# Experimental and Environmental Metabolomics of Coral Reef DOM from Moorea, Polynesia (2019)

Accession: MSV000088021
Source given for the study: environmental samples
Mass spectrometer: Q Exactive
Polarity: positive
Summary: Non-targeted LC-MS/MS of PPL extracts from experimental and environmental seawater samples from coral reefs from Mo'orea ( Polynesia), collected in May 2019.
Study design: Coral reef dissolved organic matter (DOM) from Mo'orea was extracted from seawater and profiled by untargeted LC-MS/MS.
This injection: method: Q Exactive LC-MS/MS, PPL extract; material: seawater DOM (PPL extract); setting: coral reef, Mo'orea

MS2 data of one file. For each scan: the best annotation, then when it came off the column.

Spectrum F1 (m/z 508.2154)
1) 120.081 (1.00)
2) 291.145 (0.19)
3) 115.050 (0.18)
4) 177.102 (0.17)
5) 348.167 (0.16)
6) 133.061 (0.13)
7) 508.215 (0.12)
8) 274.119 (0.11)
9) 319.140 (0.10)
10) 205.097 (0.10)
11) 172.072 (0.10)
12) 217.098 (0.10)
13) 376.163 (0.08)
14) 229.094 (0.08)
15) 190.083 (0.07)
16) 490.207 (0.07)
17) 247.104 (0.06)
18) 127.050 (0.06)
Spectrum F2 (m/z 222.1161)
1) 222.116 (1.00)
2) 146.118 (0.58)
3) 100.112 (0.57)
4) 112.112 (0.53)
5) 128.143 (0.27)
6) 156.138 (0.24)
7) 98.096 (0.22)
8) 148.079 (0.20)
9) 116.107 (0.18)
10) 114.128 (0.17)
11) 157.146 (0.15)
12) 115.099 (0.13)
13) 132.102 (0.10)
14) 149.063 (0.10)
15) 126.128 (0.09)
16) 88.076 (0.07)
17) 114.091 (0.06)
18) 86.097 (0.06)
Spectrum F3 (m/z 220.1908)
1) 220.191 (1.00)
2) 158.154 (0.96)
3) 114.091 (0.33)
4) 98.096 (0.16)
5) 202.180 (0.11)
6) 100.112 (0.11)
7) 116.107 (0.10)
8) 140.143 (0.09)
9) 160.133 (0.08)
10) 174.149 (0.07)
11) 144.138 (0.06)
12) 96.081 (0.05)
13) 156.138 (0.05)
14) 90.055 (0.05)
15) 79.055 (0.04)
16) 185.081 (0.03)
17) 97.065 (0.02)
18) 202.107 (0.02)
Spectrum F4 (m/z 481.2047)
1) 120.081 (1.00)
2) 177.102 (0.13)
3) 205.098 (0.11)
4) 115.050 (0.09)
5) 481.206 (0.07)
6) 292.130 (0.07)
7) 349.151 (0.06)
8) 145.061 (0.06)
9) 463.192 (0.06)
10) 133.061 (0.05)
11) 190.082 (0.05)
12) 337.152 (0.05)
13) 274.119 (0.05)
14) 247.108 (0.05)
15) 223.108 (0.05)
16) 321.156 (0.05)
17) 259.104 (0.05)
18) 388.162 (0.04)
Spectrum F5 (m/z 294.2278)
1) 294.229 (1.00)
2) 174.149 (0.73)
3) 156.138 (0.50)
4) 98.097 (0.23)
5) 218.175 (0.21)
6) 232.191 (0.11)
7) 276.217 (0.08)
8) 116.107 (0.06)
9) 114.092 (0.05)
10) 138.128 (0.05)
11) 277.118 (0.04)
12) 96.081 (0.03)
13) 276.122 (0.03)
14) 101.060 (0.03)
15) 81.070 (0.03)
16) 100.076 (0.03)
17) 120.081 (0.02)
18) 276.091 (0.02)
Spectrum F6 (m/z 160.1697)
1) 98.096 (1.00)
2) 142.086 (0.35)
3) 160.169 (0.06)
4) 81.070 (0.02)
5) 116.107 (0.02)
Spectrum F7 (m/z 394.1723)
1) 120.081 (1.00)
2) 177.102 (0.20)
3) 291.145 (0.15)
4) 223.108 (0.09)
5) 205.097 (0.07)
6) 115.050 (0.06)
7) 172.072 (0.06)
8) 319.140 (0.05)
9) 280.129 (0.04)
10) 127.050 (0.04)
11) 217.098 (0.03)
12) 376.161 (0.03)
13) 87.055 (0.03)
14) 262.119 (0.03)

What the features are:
F1 (508.2154): Ion C21H30N7O8+, likely [M+H]+ of C21H29N7O8; structure open. Likely class: Polypeptides. Retention time: 2.3 min.
Structure candidates for C21H29N7O8 [M+H]+, most likely first: NCC(=O)NCC(=O)NCC(=O)NC(Cc1ccccc1)C(=O)NCC(=O)NCC(=O)NCC(=O)O (in silico): 0.07; NCC(=O)NCC(=O)NC(Cc1ccccc1)C(=O)NCC(=O)NCC(=O)NCC(=O)NCC(=O)O (in silico): 0.03; other: 0.90
Annotated peaks: 115.050 = C4H7N2O2+; 120.081 = C8H10N+; 127.050 = C5H7N2O2+; 133.061 = C4H9N2O3+; 172.072 = C6H10N3O3+; 177.102 = C10H13N2O+; 205.097 = C11H13N2O2+; 217.098 = C12H13N2O2+; 229.094 = C8H13N4O4+; 247.104 = C8H15N4O5+; 274.119 = C14H16N3O3+; 291.145 = C14H19N4O3+; 319.140 = C15H19N4O4+; 348.167 = C16H22N5O4+; 508.215 = C21H30N7O8+ (precursor)
F2 (222.1161): Tentative composition C9H20NO3S+. This ion alone may not settle the call. Retention time: 1.1 min.
Annotated peaks: 149.063 = C6H13O2S+ (loss of C3H7NO); 156.138 = C9H18NO+ (loss of H2O2S); 222.116 = C9H20NO3S+ (precursor)
F3 (220.1908): Composition C11H26NO3+; not identified further. Retention time: 1.3 min.
Annotated peaks: 90.055 = C3H8NO2+; 96.081 = C6H10N+; 98.096 = C6H12N+; 100.112 = C6H14N+; 114.091 = C6H12NO+; 116.107 = C6H14NO+; 140.143 = C9H18N+ (loss of C2H8O3); 144.138 = C8H18NO+ (loss of C3H8O2); 156.138 = C9H18NO+ (loss of C2H8O2); 158.154 = C9H20NO+ (loss of C2H6O2); 160.133 = C8H18NO2+ (loss of C3H8O); 174.149 = C9H20NO2+ (loss of C2H6O); 202.180 = C11H24NO2+ (loss of H2O); 220.191 = C11H26NO3+ (precursor)
F4 (481.2047): Ion C20H29N6O8+, likely [M+H]+ of C20H28N6O8; structure open. Likely class: Polypeptides. Retention time: 2.3 min.
Annotated peaks: 115.050 = C4H7N2O2+; 120.081 = C8H10N+; 133.061 = C4H9N2O3+; 145.061 = C5H9N2O3+; 177.102 = C10H13N2O+; 190.082 = C6H12N3O4+; 205.098 = C11H13N2O2+; 223.108 = C11H15N2O3+; 247.108 = C13H15N2O3+; 259.104 = C9H15N4O5+; 274.119 = C14H16N3O3+; 292.130 = C14H18N3O4+; 321.156 = C15H21N4O4+; 337.152 = C15H21N4O5+; 349.151 = C16H21N4O5+; 388.162 = C18H22N5O5+ (loss of C2H7NO3); 481.206 = C20H29N6O8+ (precursor)
F5 (294.2278): Composition C14H32NO5+; not identified further. Retention time: 2.0 min.
Annotated peaks: 96.081 = C6H10N+; 98.097 = C6H12N+; 114.092 = C6H12NO+; 116.107 = C6H14NO+; 138.128 = C9H16N+; 156.138 = C9H18NO+; 174.149 = C9H20NO2+; 218.175 = C11H24NO3+ (loss of C3H8O2); 232.191 = C12H26NO3+ (loss of C2H6O2); 276.217 = C14H30NO4+ (loss of H2O); 294.229 = C14H32NO5+ (precursor)
F6 (160.1697): Ion C9H22NO+, likely [M+H]+ of C9H21NO; structure open. Likely class: Organonitrogen compounds. Retention time: 2.1 min.
Annotated peaks: 98.096 = C6H12N+ (loss of C3H10O); 160.169 = C9H22NO+ (precursor)
F7 (394.1723): Ion C17H24N5O6+, likely [M+H]+ of C17H23N5O6; structure open. Likely class: Polypeptides. Retention time: 2.4 min.
Structure candidates for C17H23N5O6 [M+H]+, most likely first: NCC(=O)NCC(=O)NCC(=O)NC(Cc1ccccc1)C(=O)NCC(=O)O (in silico): 0.22; other: 0.78
Annotated peaks: 115.050 = C4H7N2O2+; 120.081 = C8H10N+; 172.072 = C6H10N3O3+; 177.102 = C10H13N2O+; 205.097 = C11H13N2O2+; 223.108 = C11H15N2O3+; 291.145 = C14H19N4O3+; 319.140 = C15H19N4O4+ (loss of C2H5NO2)
